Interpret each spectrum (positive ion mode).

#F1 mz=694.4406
511.376:100
635.368:94 = C33H57NaO8P+
86.097:37 = C5H12N+
184.073:29
146.982:28 = C2H5NaO4P+
694.441:22 = C36H66NNaO8P+ precursor
653.510:3
104.107:3
151.158:2
163.015:2
80.109:2
81.023:2
What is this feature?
C36H66NNaO8P+; most likely C36H66NO8P as [M+Na]+. No structure assigned. Confidence 1.00. Retention 375 s.

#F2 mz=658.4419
599.369:100 = C30H57NaO8P+
184.073:73
475.375:51 = C28H52NaO4+
658.441:46 = C33H66NNaO8P+ precursor
86.096:39 = C5H12N+
146.982:30 = C2H5NaO4P+
85.101:8 = C6H13+
81.070:7 = C6H9+
183.101:6 = C10H15O3+
127.075:5 = C7H11O2+
109.065:5 = C7H9O+
525.915:5
457.319:4
104.107:4
Best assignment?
C33H66NNaO8P+; most likely C33H66NO8P as [M+Na]+. No structure assigned. Confidence 0.98. Retention 377 s.

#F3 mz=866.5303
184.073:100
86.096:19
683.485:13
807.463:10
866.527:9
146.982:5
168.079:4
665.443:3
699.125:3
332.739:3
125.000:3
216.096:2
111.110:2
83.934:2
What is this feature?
No confident match or formula. Retention 379 s.

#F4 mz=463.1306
299.062:100 = C16H9F2N2O2+
223.064:55
225.043:53
355.070:20
167.056:18
91.057:17 = C4H11S+
285.009:13
227.022:10
283.030:8
297.082:8
149.045:6
281.050:6
359.028:5
373.081:3
184.073:3
268.978:3
371.100:2
266.999:2
What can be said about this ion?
Composition C23H22F3N2O3S+; not identified further. Confidence 0.92. Retention 386 s.

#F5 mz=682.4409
499.375:100
623.368:92 = C32H57NaO8P+
146.982:30 = C2H5NaO4P+
86.096:30 = C5H12N+
682.443:22 = C35H66NNaO8P+ precursor
184.073:8
What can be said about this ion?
C35H66NNaO8P+; most likely C35H66NO8P as [M+Na]+. No structure assigned. Class: Glycerophospholipids. Confidence 0.97. Retention 386 s.

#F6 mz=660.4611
184.073:100
86.097:12 = C5H12N+
660.461:10 = C35H67NO8P+ precursor
125.000:5 = C2H6O4P+
601.356:3
104.107:3
Identity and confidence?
Composition C35H67NO8P+; not identified further. Confidence 0.96. Retention 387 s.

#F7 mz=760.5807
89.060:100
184.073:83
133.086:55
177.112:18
85.101:16 = C6H13+
117.091:12 = C6H13O2+
86.097:10 = C5H12N+
87.044:9 = C4H7O2+
125.000:6 = C2H6O4P+
760.582:5 = C42H83NO8P+ precursor
97.101:5 = C7H13+
285.280:4 = C18H37O2+
329.304:4
107.070:3
743.554:3
331.942:3
594.546:3
161.117:3
111.118:3
741.133:3
154.094:2
What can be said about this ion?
Level 3: PC 34:1 | C42H82NO8P | [M+H]+. Retention 395 s.

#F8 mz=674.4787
184.073:100
674.476:11 = C36H69NO8P+ precursor
86.097:10 = C5H12N+
125.000:3
104.107:2
What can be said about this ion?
phosphatidylcholine; PC 28:2; C36H68NO8P; [M+H]+. Retention 407 s.

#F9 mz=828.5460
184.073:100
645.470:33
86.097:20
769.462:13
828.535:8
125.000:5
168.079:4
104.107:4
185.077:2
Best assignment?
Unassigned. Retention 419 s.

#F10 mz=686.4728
627.400:100 = C32H61NaO8P+
503.407:90
184.073:42
86.096:38 = C5H12N+
686.470:36 = C35H70NNaO8P+ precursor
146.982:35 = C2H5NaO4P+
85.101:9 = C6H13+
196.073:8
544.387:5
211.021:5
165.956:5
342.782:5
639.866:5
631.429:5 = C32H65NaO8P+
110.909:4
145.856:4
Best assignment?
C35H70NNaO8P+; most likely C35H70NO8P as [M+Na]+. No structure assigned. Class: Glycerophospholipids. Confidence 0.91. Retention 425 s.

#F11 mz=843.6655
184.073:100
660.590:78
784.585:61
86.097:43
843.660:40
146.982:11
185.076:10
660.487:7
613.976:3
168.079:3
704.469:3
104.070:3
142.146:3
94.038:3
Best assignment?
No confident match or formula. Retention 490 s.

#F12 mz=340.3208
340.321:100 = C21H42NO2+ precursor
88.039:39 = C3H6NO2+
85.101:5 = C6H13+
184.888:1
84.045:1
175.216:1
172.087:1
What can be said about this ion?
Composition C21H42NO2+; not identified further. Confidence 0.94. Retention 494 s.

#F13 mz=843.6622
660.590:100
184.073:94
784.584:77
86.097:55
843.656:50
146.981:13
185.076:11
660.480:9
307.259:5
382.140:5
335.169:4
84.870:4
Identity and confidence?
Unknown. Retention 494 s.

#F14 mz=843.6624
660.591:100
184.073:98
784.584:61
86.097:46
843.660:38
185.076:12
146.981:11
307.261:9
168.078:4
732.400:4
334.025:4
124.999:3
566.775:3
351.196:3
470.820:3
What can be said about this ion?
Unknown. Retention 501 s.

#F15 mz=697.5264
514.459:100
638.451:89 = C34H66NNaO6P+
146.982:37 = C2H5NaO4P+
86.097:36 = C5H12N+
697.528:36 = C37H75N2NaO6P+ precursor
184.074:5
280.263:5 = C18H34NO+
492.478:3
474.467:2
Annotation?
Lipid SM 32:1;O2 (C37H75N2O6P, [M+Na]+); chains and positions are not fixed. Confidence 0.97. Retention 519 s.

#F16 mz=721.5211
538.459:100
184.073:60
662.451:47 = C36H66NNaO6P+
86.097:39 = C5H12N+
146.982:26 = C2H5NaO4P+
721.523:22 = C39H75N2NaO6P+ precursor
185.077:8
125.000:5
579.419:2
378.245:2
281.090:2
Identity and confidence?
C39H75N2NaO6P+; most likely C39H75N2O6P as [M+Na]+. No structure assigned. Confidence 0.98. Retention 525 s.

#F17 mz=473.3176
361.193:100 = C21H30O3P+
305.130:51 = C17H22O3P+
417.255:32 = C25H38O3P+
249.068:28 = C13H14O3P+
473.319:10 = C29H46O3P+ precursor
What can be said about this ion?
C29H46O3P+; most likely C29H45O3P as [M+H]+. No structure assigned. Confidence 0.93. Retention 542 s.
Chance of each structure for C29H45O3P [M+H]+: CC(C)(C)c1ccc(OP(C)(=O)Oc2ccc(C(C)(C)C)cc2C(C)(C)C)c(C(C)(C)C)c1: 0.25; bis(2,4-ditert-butylphenyl) methyl phosphite, COP(Oc1ccc(C(C)(C)C)cc1C(C)(C)C)Oc1ccc(C(C)(C)C)cc1C(C)(C)C: 0.14; Cc1cc(C(C)(C)C)c(OP(O)Oc2ccc(C(C)(C)C)cc2C(C)(C)C)c(C(C)(C)C)c1: 0.11; other: 0.50

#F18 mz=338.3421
338.342:100 = C22H44NO+ precursor
321.315:40 = C22H41O+
83.086:37 = C6H11+
97.101:37 = C7H13+
303.305:26 = C22H39+
95.086:26 = C7H11+
111.117:21 = C8H15+
81.070:21 = C6H9+
135.117:18 = C10H15+
121.101:16 = C9H13+
149.132:15 = C11H17+
114.091:14 = C6H12NO+
109.101:14 = C8H13+
123.117:12 = C9H15+
128.107:11 = C7H14NO+
97.065:11 = C6H9O+
100.076:11 = C5H10NO+
111.081:10 = C7H11O+
107.085:9 = C8H11+
163.148:9 = C12H19+
85.101:9 = C6H13+
125.096:8 = C8H13O+
93.070:7 = C7H9+
125.132:6 = C9H17+
86.060:6 = C4H8NO+
177.164:6 = C13H21+
139.112:5 = C9H15O+
153.127:5 = C10H17O+
137.132:4 = C10H17+
142.122:4 = C8H16NO+
156.139:4 = C9H18NO+
184.170:4 = C11H22NO+
251.236:4
181.159:4
268.263:3 = C17H34NO+
191.179:3
What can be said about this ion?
C22H43NO, seen as [M+H]+: FA 22:1 amide. Retention 546 s.

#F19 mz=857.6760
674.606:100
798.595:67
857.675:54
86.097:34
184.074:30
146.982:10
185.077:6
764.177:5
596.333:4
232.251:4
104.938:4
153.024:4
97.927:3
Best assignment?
Unknown. Retention 550 s.

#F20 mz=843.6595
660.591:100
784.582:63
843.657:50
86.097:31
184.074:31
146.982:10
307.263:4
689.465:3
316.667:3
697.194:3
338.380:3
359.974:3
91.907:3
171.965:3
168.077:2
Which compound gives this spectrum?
Unassigned. Retention 550 s.

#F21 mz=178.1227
178.123:100 = C11H16NO+ precursor
119.049:43 = C8H7O+
91.054:11 = C7H7+
131.974:7
88.022:4
113.964:3
149.985:3
159.969:2
115.979:2
141.958:1
Annotation?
Composition C11H16NO+; not identified further. Confidence 1.00. Retention 880 s.
Chance of each structure for C11H16NO [M]+: [(E)-2-(4-hydroxyphenyl)ethenyl]-trimethylazanium, C[N+](C)(C)C=Cc1ccc(O)cc1: 0.12; trimethyl(phenacyl)azanium, C[N+](C)(C)CC(=O)c1ccccc1: 0.10; trimethyl-(4-methylbenzoyl)azanium, Cc1ccc(C(=O)[N+](C)(C)C)cc1: 0.06; (2-formylphenyl)methyl-trimethylazanium, C[N+](C)(C)Cc1ccccc1C=O: 0.05; other: 0.67

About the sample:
Source: Tunicata
Mass spectrometer: Q Exactive
Study design: Didemnid tunicates were collected around Algoa Bay, extracted for untargeted LC-MS/MS. The data were used for feature-based molecular networking and GNPS ion identity networking to explore natural products across tunicate species and sites.
Preparation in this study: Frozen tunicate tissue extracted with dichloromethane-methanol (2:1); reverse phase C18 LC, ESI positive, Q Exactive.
Sample metadata: method: C18 reverse phase, ESI positive, Q Exactive; strain: Polysyncraton millepore; extract: dichloromethane-methanol (2:1); material: tunicate tissue
Study: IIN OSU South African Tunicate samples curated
